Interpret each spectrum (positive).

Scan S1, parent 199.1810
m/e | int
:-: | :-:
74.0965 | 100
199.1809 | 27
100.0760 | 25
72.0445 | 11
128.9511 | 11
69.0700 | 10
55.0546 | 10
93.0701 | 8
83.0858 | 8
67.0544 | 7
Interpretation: Likely formula C11H22N2O ([M+H]+, ion C11H23N2O+). Class: Organic carbonic acids and derivatives. Estimated probability 0.92. tR 1.6 min.
Candidates for C11H22N2O [M+H]+, with the chance of each: 3-cyclohexyl-1,1-diethylurea, CCN(CC)C(=O)NC1CCCCC1 (0.20) | other (0.80)
Peak formulas, by exact mass: m/z 55.0546 C4H7+ (loss of C7H16N2O) | m/z 67.0544 C5H7+ (loss of C6H16N2O) | m/z 69.0700 C5H9+ (loss of C6H14N2O) | m/z 72.0445 C3H6NO+ (loss of C8H17N) | m/z 74.0965 C4H12N+ (loss of C7H11NO) | m/z 83.0858 C6H11+ (loss of C5H12N2O) | m/z 93.0701 C7H9+ (loss of C4H14N2O) | m/z 100.0760 C5H10NO+ (loss of C6H13N) | m/z 199.1809 C11H23N2O+ (precursor)

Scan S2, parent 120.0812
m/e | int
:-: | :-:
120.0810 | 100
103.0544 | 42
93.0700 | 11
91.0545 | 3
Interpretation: Ion formula C8H10N+; adduct and structure open. Estimated probability 1.00. tR 1.7 min.
Peak formulas, by exact mass: m/z 91.0545 C7H7+ (loss of CH3N) | m/z 93.0700 C7H9+ (loss of HCN) | m/z 103.0544 C8H7+ (loss of NH3) | m/z 120.0810 C8H10N+ (precursor)

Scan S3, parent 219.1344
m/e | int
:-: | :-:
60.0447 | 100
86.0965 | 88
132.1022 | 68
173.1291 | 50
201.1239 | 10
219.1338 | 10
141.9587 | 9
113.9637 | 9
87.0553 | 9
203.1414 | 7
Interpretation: [M+H]+ of Serylleucine (C9H18N2O4); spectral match. CC(C)CC(NC(=O)C(N)CO)C(=O)O Isomers are not excluded. Class: Carboxylic acids and derivatives. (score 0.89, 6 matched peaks). tR 1.7 min.
Peak formulas, by exact mass: m/z 60.0447 C2H6NO+ (loss of C7H13NO3) | m/z 86.0965 C5H12N+ (loss of C4H7NO4) | m/z 87.0553 C3H7N2O+ (loss of C6H12O3) | m/z 132.1022 C6H14NO2+ (loss of C3H5NO2) | m/z 173.1291 C8H17N2O2+ (loss of CH2O2) | m/z 201.1239 C9H17N2O3+ (loss of H2O) | m/z 219.1338 C9H19N2O4+ (precursor)

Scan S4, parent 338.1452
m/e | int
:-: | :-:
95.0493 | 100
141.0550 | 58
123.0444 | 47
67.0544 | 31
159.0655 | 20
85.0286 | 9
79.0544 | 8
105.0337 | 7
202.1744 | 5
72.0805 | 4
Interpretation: Likely formula C13H20O9 ([M+NH4]+, ion C13H24NO9+). Estimated probability 0.99. tR 1.7 min.
Peak formulas, by exact mass: m/z 67.0544 C5H7+ | m/z 79.0544 C6H7+ | m/z 85.0286 C4H5O2+ | m/z 95.0493 C6H7O+ | m/z 105.0337 C7H5O+ | m/z 123.0444 C7H7O2+ | m/z 141.0550 C7H9O3+ (loss of C6H15NO6) | m/z 159.0655 C7H11O4+ (loss of C6H13NO5)

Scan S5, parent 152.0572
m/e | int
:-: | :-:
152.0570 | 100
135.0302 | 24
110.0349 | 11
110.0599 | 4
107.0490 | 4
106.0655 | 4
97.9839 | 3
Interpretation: Ion formula C5H6N5O+; adduct and structure open. Class: Imidazopyrimidines. Estimated probability 1.00. tR 1.8 min.
Peak formulas, by exact mass: m/z 110.0349 C4H4N3O+ (loss of CH2N2) | m/z 135.0302 C5H3N4O+ (loss of NH3) | m/z 152.0570 C5H6N5O+ (precursor)

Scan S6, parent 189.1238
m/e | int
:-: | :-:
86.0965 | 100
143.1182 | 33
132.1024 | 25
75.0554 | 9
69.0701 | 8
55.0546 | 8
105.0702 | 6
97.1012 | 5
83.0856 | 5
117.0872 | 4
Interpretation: Likely formula C8H16N2O3 ([M+H]+, ion C8H17N2O3+). Class: Carboxylic acids and derivatives. Estimated probability 0.96. tR 1.8 min.
Candidates for C8H16N2O3 [M+H]+, with the chance of each: Gly-Ile, CCC(C)C(NC(=O)CN)C(=O)O (0.15) | Gly-Leu, CC(C)CC(NC(=O)CN)C(=O)O (0.12) | other (0.73)
Peak formulas, by exact mass: m/z 55.0546 C4H7+ (loss of C4H10N2O3) | m/z 69.0701 C5H9+ (loss of C3H8N2O3) | m/z 75.0554 C2H7N2O+ (loss of C6H10O2) | m/z 83.0856 C6H11+ (loss of C2H6N2O3) | m/z 86.0965 C5H12N+ (loss of C3H5NO3) | m/z 97.1012 C7H13+ (loss of CH4N2O3) | m/z 132.1024 C6H14NO2+ (loss of C2H3NO) | m/z 143.1182 C7H15N2O+ (loss of CH2O2)

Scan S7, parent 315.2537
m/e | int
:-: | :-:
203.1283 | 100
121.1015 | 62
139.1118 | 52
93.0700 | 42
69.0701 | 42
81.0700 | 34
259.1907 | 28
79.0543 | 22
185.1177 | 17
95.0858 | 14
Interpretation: [M+H]+ of Dibutyl sebacate (C18H34O4); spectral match. C(CCC)OC(=O)CCCCCCCCC(=O)OCCCC. Belongs to Fatty Acyls. tR 1.9 min.
Peak formulas, by exact mass: m/z 69.0701 C5H9+ | m/z 79.0543 C6H7+ | m/z 81.0700 C6H9+ | m/z 93.0700 C7H9+ | m/z 95.0858 C7H11+ | m/z 121.1015 C9H13+ (loss of C9H22O4) | m/z 139.1118 C9H15O+ (loss of C9H20O3) | m/z 185.1177 C10H17O3+ (loss of C8H18O) | m/z 203.1283 C10H19O4+ (loss of C8H16) | m/z 259.1907 C14H27O4+ (piece *OC(=O)CCCCCCCCC(=O)OCCCC)

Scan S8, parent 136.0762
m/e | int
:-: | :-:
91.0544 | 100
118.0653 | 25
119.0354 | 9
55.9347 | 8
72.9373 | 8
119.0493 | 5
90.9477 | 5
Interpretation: Ion formula C8H10NO+; adduct and structure open. Class: Benzene and substituted derivatives. Estimated probability 1.00. tR 1.9 min.
Peak formulas, by exact mass: m/z 91.0544 C7H7+ (loss of CH3NO) | m/z 118.0653 C8H8N+ (loss of H2O) | m/z 119.0493 C8H7O+ (loss of NH3)

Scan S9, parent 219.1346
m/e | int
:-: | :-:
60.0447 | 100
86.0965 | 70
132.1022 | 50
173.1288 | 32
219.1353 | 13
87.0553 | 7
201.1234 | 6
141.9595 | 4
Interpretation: [M+H]+ of Serylleucine (C9H18N2O4); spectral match. CC(C)CC(NC(=O)C(N)CO)C(=O)O Isomers are not excluded. Compound class: Carboxylic acids and derivatives. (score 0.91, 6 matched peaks). tR 2.1 min.
Peak formulas, by exact mass: m/z 60.0447 C2H6NO+ (loss of C7H13NO3) | m/z 86.0965 C5H12N+ (loss of C4H7NO4) | m/z 87.0553 C3H7N2O+ (loss of C6H12O3) | m/z 132.1022 C6H14NO2+ (loss of C3H5NO2) | m/z 173.1288 C8H17N2O2+ (loss of CH2O2) | m/z 201.1234 C9H17N2O3+ (loss of H2O) | m/z 219.1353 C9H19N2O4+ (precursor)

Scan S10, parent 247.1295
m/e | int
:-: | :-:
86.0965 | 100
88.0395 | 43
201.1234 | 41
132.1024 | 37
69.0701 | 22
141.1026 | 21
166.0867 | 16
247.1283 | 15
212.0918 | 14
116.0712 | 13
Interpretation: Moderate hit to aspartylleucine, CC(C)CC(NC(=O)C(N)CC(=O)O)C(=O)O; C10H18N2O5 as [M+H]+. The formula is firmer than the structure. (Organic acids and derivatives > Carboxylic acids and derivatives). tR 2.1 min.
Peak formulas, by exact mass: m/z 69.0701 C5H9+ (loss of C5H10N2O5) | m/z 86.0965 C5H12N+ (loss of C5H7NO5) | m/z 88.0395 C3H6NO2+ (loss of C7H13NO3) | m/z 116.0712 C5H10NO2+ (loss of C5H9NO3) | m/z 132.1024 C6H14NO2+ (loss of C4H5NO3) | m/z 141.1026 C7H13N2O+ (loss of C3H6O4) | m/z 166.0867 C9H12NO2+ (loss of CH7NO3) | m/z 201.1234 C9H17N2O3+ (loss of CH2O2) | m/z 212.0918 C10H14NO4+ (loss of H2O + NH3) | m/z 247.1283 C10H19N2O5+ (precursor)

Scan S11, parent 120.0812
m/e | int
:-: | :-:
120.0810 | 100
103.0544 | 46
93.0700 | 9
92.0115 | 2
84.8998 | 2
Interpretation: Ion formula C8H10N+; adduct and structure open. Estimated probability 1.00. tR 2.2 min.
Peak formulas, by exact mass: m/z 93.0700 C7H9+ (loss of HCN) | m/z 103.0544 C8H7+ (loss of NH3) | m/z 120.0810 C8H10N+ (precursor)

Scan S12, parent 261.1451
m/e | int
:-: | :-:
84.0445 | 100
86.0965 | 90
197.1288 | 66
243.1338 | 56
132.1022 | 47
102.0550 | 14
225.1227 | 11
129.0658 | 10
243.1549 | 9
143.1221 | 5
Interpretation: Likely formula C11H20N2O5 ([M+H]+, ion C11H21N2O5+). Class: Carboxylic acids and derivatives. Estimated probability 0.98. tR 2.2 min.
Candidates for C11H20N2O5 [M+H]+, with the chance of each: glutamylisoleucine, CCC(C)C(NC(=O)C(N)CCC(=O)O)C(=O)O (0.43) | Glu-Leu, CC(C)CC(NC(=O)C(N)CCC(=O)O)C(=O)O (0.03) | gamma-Glu-Ile, CCC(C)C(NC(=O)CCC(N)C(=O)O)C(=O)O (0.03) | other (0.51)
Peak formulas, by exact mass: m/z 84.0445 C4H6NO+ (loss of C7H15NO4) | m/z 86.0965 C5H12N+ (loss of C6H9NO5) | m/z 102.0550 C4H8NO2+ (loss of C7H13NO3) | m/z 129.0658 C5H9N2O2+ (loss of C6H12O3) | m/z 132.1022 C6H14NO2+ (loss of C5H7NO3) | m/z 197.1288 C10H17N2O2+ (loss of CH2O2 + H2O) | m/z 243.1338 C11H19N2O4+ (loss of H2O)

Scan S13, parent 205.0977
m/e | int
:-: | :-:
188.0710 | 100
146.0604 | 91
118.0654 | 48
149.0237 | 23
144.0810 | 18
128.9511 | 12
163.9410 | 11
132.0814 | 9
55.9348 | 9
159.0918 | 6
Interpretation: [M+H]+, C11H12N2O2, NC(Cc1c[nH]c2ccccc12)C(=O)O, Tryptophan [level 2] Could also be O=C(O)CNCc1c[nH]c2ccccc12. (Organoheterocyclic compounds > Indoles and derivatives). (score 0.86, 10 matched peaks). tR 2.4 min.
Peak formulas, by exact mass: m/z 118.0654 C8H8N+ (loss of C3H5NO2) | m/z 132.0814 C9H10N+ (loss of C2H3NO2) | m/z 144.0810 C10H10N+ (loss of CH3NO2) | m/z 146.0604 C9H8NO+ (loss of C2H5NO) | m/z 159.0918 C10H11N2+ (loss of CH2O2) | m/z 188.0710 C11H10NO2+ (loss of NH3)

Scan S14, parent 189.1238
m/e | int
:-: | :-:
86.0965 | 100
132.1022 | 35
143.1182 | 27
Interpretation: Likely formula C8H16N2O3 ([M+H]+, ion C8H17N2O3+). Class: Carboxylic acids and derivatives. Estimated probability 0.98. tR 2.4 min.
Candidates for C8H16N2O3 [M+H]+, with the chance of each: Gly-Ile, CCC(C)C(NC(=O)CN)C(=O)O (0.16) | Gly-Leu, CC(C)CC(NC(=O)CN)C(=O)O (0.12) | other (0.72)
Peak formulas, by exact mass: m/z 86.0965 C5H12N+ (loss of C3H5NO3) | m/z 132.1022 C6H14NO2+ (loss of C2H3NO) | m/z 143.1182 C7H15N2O+ (loss of CH2O2)

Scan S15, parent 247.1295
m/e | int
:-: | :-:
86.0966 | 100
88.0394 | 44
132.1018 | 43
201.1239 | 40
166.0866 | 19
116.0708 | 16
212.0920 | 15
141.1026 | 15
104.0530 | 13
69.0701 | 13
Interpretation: Tentative: aspartylleucine (C10H18N2O5, [M+H]+), CC(C)CC(NC(=O)C(N)CC(=O)O)C(=O)O, or a close isomer. Belongs to Organic acids and derivatives > Carboxylic acids and derivatives. tR 2.5 min.
Peak formulas, by exact mass: m/z 69.0701 C5H9+ (loss of C5H10N2O5) | m/z 86.0966 C5H12N+ (loss of C5H7NO5) | m/z 88.0394 C3H6NO2+ (loss of C7H13NO3) | m/z 116.0708 C5H10NO2+ (loss of C5H9NO3) | m/z 132.1018 C6H14NO2+ (loss of C4H5NO3) | m/z 141.1026 C7H13N2O+ (loss of C3H6O4) | m/z 166.0866 C9H12NO2+ (loss of CH7NO3) | m/z 201.1239 C9H17N2O3+ (loss of CH2O2) | m/z 212.0920 C10H14NO4+ (loss of H2O + NH3)

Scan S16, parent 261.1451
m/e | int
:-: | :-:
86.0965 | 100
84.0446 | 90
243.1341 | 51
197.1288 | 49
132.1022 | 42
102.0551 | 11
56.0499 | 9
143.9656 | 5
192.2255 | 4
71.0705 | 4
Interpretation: Likely formula C11H20N2O5 ([M+H]+, ion C11H21N2O5+). Class: Carboxylic acids and derivatives. Estimated probability 0.98. tR 2.5 min.
Candidates for C11H20N2O5 [M+H]+, with the chance of each: glutamylisoleucine, CCC(C)C(NC(=O)C(N)CCC(=O)O)C(=O)O (0.43) | Glu-Leu, CC(C)CC(NC(=O)C(N)CCC(=O)O)C(=O)O (0.03) | gamma-Glu-Ile, CCC(C)C(NC(=O)CCC(N)C(=O)O)C(=O)O (0.03) | other (0.51)
Peak formulas, by exact mass: m/z 56.0499 C3H6N+ | m/z 84.0446 C4H6NO+ (loss of C7H15NO4) | m/z 86.0965 C5H12N+ (loss of C6H9NO5) | m/z 102.0551 C4H8NO2+ (loss of C7H13NO3) | m/z 132.1022 C6H14NO2+ (loss of C5H7NO3) | m/z 197.1288 C10H17N2O2+ (loss of CH2O2 + H2O) | m/z 243.1341 C11H19N2O4+ (loss of H2O)

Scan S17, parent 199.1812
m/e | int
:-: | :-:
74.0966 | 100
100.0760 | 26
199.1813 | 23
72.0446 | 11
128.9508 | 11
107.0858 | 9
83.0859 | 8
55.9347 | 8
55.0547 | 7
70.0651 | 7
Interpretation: Likely formula C11H22N2O ([M+H]+, ion C11H23N2O+). Class: Organic carbonic acids and derivatives. Estimated probability 0.93. tR 2.7 min.
Candidates for C11H22N2O [M+H]+, with the chance of each: 3-cyclohexyl-1,1-diethylurea, CCN(CC)C(=O)NC1CCCCC1 (0.20) | other (0.80)
Peak formulas, by exact mass: m/z 55.0547 C4H7+ (loss of C7H16N2O) | m/z 70.0651 C4H8N+ (loss of C7H15NO) | m/z 72.0446 C3H6NO+ (loss of C8H17N) | m/z 74.0966 C4H12N+ (loss of C7H11NO) | m/z 83.0859 C6H11+ (loss of C5H12N2O) | m/z 100.0760 C5H10NO+ (loss of C6H13N) | m/z 107.0858 C8H11+ (loss of C3H12N2O) | m/z 199.1813 C11H23N2O+ (precursor)

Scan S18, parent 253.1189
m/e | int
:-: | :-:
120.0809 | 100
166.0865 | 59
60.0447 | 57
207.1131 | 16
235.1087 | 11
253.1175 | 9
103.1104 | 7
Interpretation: Ser-phe, NC(CO)C(=O)NC(Cc1ccccc1)C(=O)O or a close isomer (C12H16N2O4, [M+H]+). Class: Carboxylic acids and derivatives. Estimated probability 0.93. tR 2.8 min.
Candidates for C12H16N2O4 [M+H]+, with the chance of each: Ser-phe, NC(CO)C(=O)NC(Cc1ccccc1)C(=O)O (0.93) | other (0.07)
Peak formulas, by exact mass: m/z 60.0447 C2H6NO+ (loss of C10H11NO3) | m/z 120.0809 C8H10N+ (loss of C4H7NO4) | m/z 166.0865 C9H12NO2+ (loss of C3H5NO2) | m/z 207.1131 C11H15N2O2+ (loss of CH2O2) | m/z 235.1087 C12H15N2O3+ (loss of H2O) | m/z 253.1175 C12H17N2O4+ (precursor)

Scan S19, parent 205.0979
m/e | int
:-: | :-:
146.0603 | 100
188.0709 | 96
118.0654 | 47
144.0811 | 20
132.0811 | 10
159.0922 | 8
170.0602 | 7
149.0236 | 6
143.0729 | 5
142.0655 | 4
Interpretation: Level 2: Tryptophan | C11H12N2O2 | [M+H]+ | NC(Cc1c[nH]c2ccccc12)C(=O)O. Compound class: Indoles and derivatives. tR 2.9 min.
Peak formulas, by exact mass: m/z 118.0654 C8H8N+ (piece *c1c[nH]c2ccccc12) | m/z 132.0811 C9H10N+ (piece *Cc1c[nH]c2ccccc12) | m/z 142.0655 C10H8N+ (loss of CH5NO2) | m/z 144.0811 C10H10N+ (loss of CH3NO2) | m/z 146.0603 C9H8NO+ (loss of C2H5NO) | m/z 159.0922 C10H11N2+ tryptophan immonium | m/z 170.0602 C11H8NO+ (loss of H2O + NH3) | m/z 188.0709 C11H10NO2+ (loss of NH3)

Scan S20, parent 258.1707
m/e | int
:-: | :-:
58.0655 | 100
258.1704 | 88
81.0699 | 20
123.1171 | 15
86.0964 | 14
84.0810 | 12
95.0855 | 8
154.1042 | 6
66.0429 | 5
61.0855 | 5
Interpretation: Likely formula C13H23NO4 ([M+H]+, ion C13H24NO4+). Estimated probability 0.97. tR 3.1 min.
Candidates for C13H23NO4 [M+H]+, with the chance of each: 4-oxo-4-(2,2,6,6-tetramethylpiperidin-4-yl)oxybutanoic acid, CC1(C)CC(OC(=O)CCC(=O)O)CC(C)(C)N1 (0.39) | COC(=O)CC(=O)OC1CC(C)(C)NC(C)(C)C1 (0.07) | other (0.54)
Peak formulas, by exact mass: m/z 58.0655 C3H8N+ | m/z 81.0699 C6H9+ (loss of C7H15NO4) | m/z 84.0810 C5H10N+ (loss of C8H14O4) | m/z 86.0964 C5H12N+ (loss of C8H12O4) | m/z 95.0855 C7H11+ (loss of C6H13NO4) | m/z 123.1171 C9H15+ (loss of C4H9NO4) | m/z 258.1704 C13H24NO4+ (precursor)

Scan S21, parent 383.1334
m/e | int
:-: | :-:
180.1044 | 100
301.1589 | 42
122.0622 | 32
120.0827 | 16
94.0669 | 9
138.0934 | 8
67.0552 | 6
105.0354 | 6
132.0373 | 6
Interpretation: Formula only (level 4): C20H19FN4OS, [M+H]+. tR 4.4 min.
Peak formulas, by exact mass: m/z 67.0552 C5H7+ | m/z 94.0669 C3H9FNO+ | m/z 120.0827 C5H11FNO+

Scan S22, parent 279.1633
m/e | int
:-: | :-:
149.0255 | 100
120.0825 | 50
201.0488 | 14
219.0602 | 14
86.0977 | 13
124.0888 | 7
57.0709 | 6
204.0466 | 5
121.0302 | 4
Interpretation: Not annotated. tR 4.4 min.

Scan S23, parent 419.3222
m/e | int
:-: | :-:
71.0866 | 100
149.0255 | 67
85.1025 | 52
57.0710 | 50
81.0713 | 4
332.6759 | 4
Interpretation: No annotation. tR 4.5 min.

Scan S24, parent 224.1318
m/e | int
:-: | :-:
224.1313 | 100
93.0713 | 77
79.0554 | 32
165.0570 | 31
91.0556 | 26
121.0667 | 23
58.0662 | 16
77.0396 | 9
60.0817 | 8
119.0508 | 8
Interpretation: No annotation. tR 4.6 min.

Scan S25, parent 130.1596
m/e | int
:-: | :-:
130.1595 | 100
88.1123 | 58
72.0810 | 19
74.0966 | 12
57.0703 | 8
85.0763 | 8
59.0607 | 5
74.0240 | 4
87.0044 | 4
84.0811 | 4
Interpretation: Ion formula C8H20N+; adduct and structure open. Class: Organonitrogen compounds. Estimated probability 1.00. tR 9.0 min.
Peak formulas, by exact mass: m/z 57.0703 C4H9+ (loss of C4H11N) | m/z 72.0810 C4H10N+ (loss of C4H10) | m/z 74.0966 C4H12N+ (loss of C4H8) | m/z 88.1123 C5H14N+ (loss of C3H6) | m/z 130.1595 C8H20N+ (precursor)

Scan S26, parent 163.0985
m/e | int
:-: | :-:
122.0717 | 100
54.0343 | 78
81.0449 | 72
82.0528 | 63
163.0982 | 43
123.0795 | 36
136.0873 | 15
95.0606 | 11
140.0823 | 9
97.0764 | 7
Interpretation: Ion formula C8H11N4+; adduct and structure open. Estimated probability 1.00. tR 9.0 min.
Peak formulas, by exact mass: m/z 54.0343 C3H4N+ (loss of C5H7N3) | m/z 81.0449 C4H5N2+ (loss of C4H6N2) | m/z 95.0606 C5H7N2+ (loss of C3H4N2) | m/z 97.0764 C5H9N2+ (loss of C3H2N2) | m/z 122.0717 C6H8N3+ (loss of C2H3N) | m/z 123.0795 C6H9N3+• | m/z 136.0873 C7H10N3+ (loss of HCN) | m/z 163.0982 C8H11N4+ (precursor)

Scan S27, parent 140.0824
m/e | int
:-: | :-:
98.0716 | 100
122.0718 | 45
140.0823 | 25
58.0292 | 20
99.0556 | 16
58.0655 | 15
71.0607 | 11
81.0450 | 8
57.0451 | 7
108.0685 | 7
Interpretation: Likely formula C6H9N3O ([M+H]+, ion C6H10N3O+). Estimated probability 0.85. tR 9.1 min.
Peak formulas, by exact mass: m/z 57.0451 C2H5N2+ (loss of C4H5NO) | m/z 58.0292 C2H4NO+ (loss of C4H6N2) | m/z 58.0655 C3H8N+ (loss of C3H2N2O) | m/z 71.0607 C3H7N2+ (loss of C3H3NO) | m/z 81.0450 C4H5N2+ (loss of C2H5NO) | m/z 98.0716 C4H8N3+ (loss of C2H2O) | m/z 99.0556 C4H7N2O+ (loss of C2H3N) | m/z 122.0718 C6H8N3+ (loss of H2O) | m/z 140.0823 C6H10N3O+ (precursor)

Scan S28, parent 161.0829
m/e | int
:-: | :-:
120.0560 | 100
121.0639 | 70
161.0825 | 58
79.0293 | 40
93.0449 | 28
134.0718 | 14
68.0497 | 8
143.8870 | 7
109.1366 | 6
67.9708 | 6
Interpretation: Ion formula C8H9N4+; adduct and structure open. Estimated probability 1.00. tR 9.1 min.
Peak formulas, by exact mass: m/z 68.0497 C4H6N+ (loss of C4H3N3) | m/z 79.0293 C4H3N2+ (loss of C4H6N2) | m/z 93.0449 C5H5N2+ (loss of C3H4N2) | m/z 120.0560 C6H6N3+ (loss of C2H3N) | m/z 121.0639 C6H7N3+• | m/z 134.0718 C7H8N3+ (loss of HCN) | m/z 161.0825 C8H9N4+ (precursor)

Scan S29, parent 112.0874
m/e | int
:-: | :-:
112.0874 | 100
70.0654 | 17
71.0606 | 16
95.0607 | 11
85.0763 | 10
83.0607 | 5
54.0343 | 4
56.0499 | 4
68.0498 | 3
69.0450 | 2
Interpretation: Ion formula C5H10N3+; adduct and structure open. Estimated probability 1.00. tR 9.1 min.
Peak formulas, by exact mass: m/z 54.0343 C3H4N+ (loss of C2H6N2) | m/z 56.0499 C3H6N+ (loss of C2H4N2) | m/z 68.0498 C4H6N+ (loss of CH4N2) | m/z 69.0450 C3H5N2+ (loss of C2H5N) | m/z 70.0654 C4H8N+ (loss of CH2N2) | m/z 71.0606 C3H7N2+ (loss of C2H3N) | m/z 83.0607 C4H7N2+ (loss of CH3N) | m/z 85.0763 C4H9N2+ (loss of HCN) | m/z 95.0607 C5H7N2+ (loss of NH3) | m/z 112.0874 C5H10N3+ (precursor)

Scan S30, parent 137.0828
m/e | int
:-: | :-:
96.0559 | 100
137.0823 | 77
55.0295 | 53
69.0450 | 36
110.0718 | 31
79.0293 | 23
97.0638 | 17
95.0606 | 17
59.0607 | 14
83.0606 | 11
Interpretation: Ion formula C6H9N4+; adduct and structure open. Estimated probability 1.00. tR 9.1 min.
Peak formulas, by exact mass: m/z 55.0295 C2H3N2+ (loss of C4H6N2) | m/z 59.0607 C2H7N2+ (loss of C4H2N2) | m/z 69.0450 C3H5N2+ (loss of C3H4N2) | m/z 79.0293 C4H3N2+ (loss of C2H6N2) | m/z 83.0606 C4H7N2+ (loss of C2H2N2) | m/z 95.0606 C5H7N2+ (loss of CH2N2) | m/z 96.0559 C4H6N3+ (loss of C2H3N) | m/z 110.0718 C5H8N3+ (loss of HCN) | m/z 137.0823 C6H9N4+ (precursor)

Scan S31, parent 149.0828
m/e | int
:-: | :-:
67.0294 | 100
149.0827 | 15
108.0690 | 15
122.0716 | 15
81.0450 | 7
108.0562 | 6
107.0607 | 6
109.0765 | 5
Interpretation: Ion formula C7H9N4+; adduct and structure open. Estimated probability 1.00. tR 9.1 min.
Peak formulas, by exact mass: m/z 67.0294 C3H3N2+ (loss of C4H6N2) | m/z 81.0450 C4H5N2+ (loss of C3H4N2) | m/z 107.0607 C6H7N2+ (loss of CH2N2) | m/z 108.0562 C5H6N3+ (loss of C2H3N) | m/z 108.0690 C6H8N2+• | m/z 109.0765 C6H9N2+ (loss of CN2) | m/z 122.0716 C6H8N3+ (loss of HCN) | m/z 149.0827 C7H9N4+ (precursor)

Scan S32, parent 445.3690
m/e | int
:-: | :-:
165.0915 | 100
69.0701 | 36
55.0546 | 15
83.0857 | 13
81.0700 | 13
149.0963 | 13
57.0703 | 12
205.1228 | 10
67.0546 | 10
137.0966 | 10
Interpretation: Ion formula C29H49O3+; adduct and structure open. Class: Prenol lipids. Estimated probability 1.00. tR 9.2 min.
Peak formulas, by exact mass: m/z 55.0546 C4H7+ | m/z 57.0703 C4H9+ | m/z 67.0546 C5H7+ | m/z 69.0701 C5H9+ | m/z 81.0700 C6H9+ | m/z 83.0857 C6H11+ | m/z 137.0966 C9H13O+ | m/z 149.0963 C10H13O+ | m/z 165.0915 C10H13O2+ | m/z 205.1228 C13H17O2+

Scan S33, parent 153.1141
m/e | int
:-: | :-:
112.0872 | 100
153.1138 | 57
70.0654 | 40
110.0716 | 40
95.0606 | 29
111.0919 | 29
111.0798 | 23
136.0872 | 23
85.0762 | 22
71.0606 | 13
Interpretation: Ion formula C7H13N4+; adduct and structure open. Estimated probability 1.00. tR 9.2 min.
Peak formulas, by exact mass: m/z 70.0654 C4H8N+ (loss of C3H5N3) | m/z 71.0606 C3H7N2+ (loss of C4H6N2) | m/z 85.0762 C4H9N2+ (loss of C3H4N2) | m/z 95.0606 C5H7N2+ (loss of C2H6N2) | m/z 110.0716 C5H8N3+ (loss of C2H5N) | m/z 111.0919 C6H11N2+ (loss of CH2N2) | m/z 112.0872 C5H10N3+ (loss of C2H3N) | m/z 136.0872 C7H10N3+ (loss of NH3) | m/z 153.1138 C7H13N4+ (precursor)

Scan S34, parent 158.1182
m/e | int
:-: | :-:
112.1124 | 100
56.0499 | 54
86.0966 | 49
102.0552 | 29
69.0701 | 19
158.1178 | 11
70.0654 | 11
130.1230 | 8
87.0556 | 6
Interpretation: Likely formula C8H15NO2 ([M+H]+, ion C8H16NO2+). Class: Carboxylic acids and derivatives. Estimated probability 0.88. tR 9.2 min.
Candidates for C8H15NO2 [M+H]+, with the chance of each: 2-(ethenylamino)-4-methylpentanoic acid, C=CNC(CC(C)C)C(=O)O (0.13) | 2-methyl-4-(2-methylpropyl)-1,3-oxazolidin-5-one, CC(C)CC1NC(C)OC1=O (0.04) | other (0.83)
Peak formulas, by exact mass: m/z 56.0499 C3H6N+ (loss of C5H10O2) | m/z 69.0701 C5H9+ (loss of C3H7NO2) | m/z 70.0654 C4H8N+ (loss of C4H8O2) | m/z 86.0966 C5H12N+ (loss of C3H4O2) | m/z 102.0552 C4H8NO2+ (loss of C4H8) | m/z 112.1124 C7H14N+ (loss of CH2O2) | m/z 130.1230 C7H16NO+ (loss of CO) | m/z 158.1178 C8H16NO2+ (precursor)

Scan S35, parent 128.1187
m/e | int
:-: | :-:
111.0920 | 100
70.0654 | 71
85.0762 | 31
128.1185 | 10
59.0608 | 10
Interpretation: Ion formula C6H14N3+; adduct and structure open. Estimated probability 1.00. tR 9.3 min.
Candidates for C6H13N3 [M+H]+, with the chance of each: 2-(2-methyl-4,5-dihydroimidazol-1-yl)ethanamine, CC1=NCCN1CCN (0.10) | other (0.90)
Peak formulas, by exact mass: m/z 59.0608 C2H7N2+ (loss of C4H7N) | m/z 70.0654 C4H8N+ (loss of C2H6N2) | m/z 85.0762 C4H9N2+ (loss of C2H5N) | m/z 111.0920 C6H11N2+ (loss of NH3) | m/z 128.1185 C6H14N3+ (precursor)

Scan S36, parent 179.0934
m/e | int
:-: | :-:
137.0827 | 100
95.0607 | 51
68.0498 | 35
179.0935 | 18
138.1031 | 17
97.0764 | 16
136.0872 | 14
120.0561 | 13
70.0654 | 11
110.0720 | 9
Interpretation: Ion formula C8H11N4O+; adduct and structure open. Estimated probability 0.98. tR 9.3 min.
Peak formulas, by exact mass: m/z 68.0498 C4H6N+ (loss of C4H5N3O) | m/z 70.0654 C4H8N+ (loss of C4H3N3O) | m/z 95.0607 C5H7N2+ (loss of C3H4N2O) | m/z 97.0764 C5H9N2+ (loss of C3H2N2O) | m/z 110.0720 C5H8N3+ (loss of C3H3NO) | m/z 120.0561 C6H6N3+ (loss of C2H5NO) | m/z 136.0872 C7H10N3+ (loss of HNCO) | m/z 137.0827 C6H9N4+ (loss of C2H2O) | m/z 179.0935 C8H11N4O+ (precursor)

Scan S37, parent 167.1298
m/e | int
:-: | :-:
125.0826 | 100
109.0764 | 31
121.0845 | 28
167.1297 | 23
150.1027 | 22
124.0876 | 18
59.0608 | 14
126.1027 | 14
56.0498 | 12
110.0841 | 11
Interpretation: Ion formula C8H15N4+; adduct and structure open. Estimated probability 0.98. tR 9.3 min.
Peak formulas, by exact mass: m/z 56.0498 C3H6N+ (loss of C5H9N3) | m/z 59.0608 C2H7N2+ (loss of C6H8N2) | m/z 109.0764 C6H9N2+ (loss of C2H6N2) | m/z 124.0876 C6H10N3+ (loss of C2H5N) | m/z 125.0826 C5H9N4+ (loss of C3H6) | m/z 126.1027 C6H12N3+ (loss of C2H3N) | m/z 150.1027 C8H12N3+ (loss of NH3) | m/z 167.1297 C8H15N4+ (precursor)

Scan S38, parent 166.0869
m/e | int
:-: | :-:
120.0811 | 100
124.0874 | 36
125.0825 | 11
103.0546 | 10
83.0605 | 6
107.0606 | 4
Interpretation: [M+H]+ of C9H11NO2: Phenylalanine, NC(Cc1ccccc1)C(=O)O. Class: Carboxylic acids and derivatives. Estimated probability 0.90. tR 9.3 min.
Candidates for C9H11NO2 [M+H]+, with the chance of each: Phenylalanine, NC(Cc1ccccc1)C(=O)O (0.90) | other (0.10)
Peak formulas, by exact mass: m/z 103.0546 C8H7+ (loss of CH5NO2) | m/z 120.0811 C8H10N+ phenylalanine immonium

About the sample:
Sample origin: Mus musculus
Mass spectrometer: Q Exactive
Data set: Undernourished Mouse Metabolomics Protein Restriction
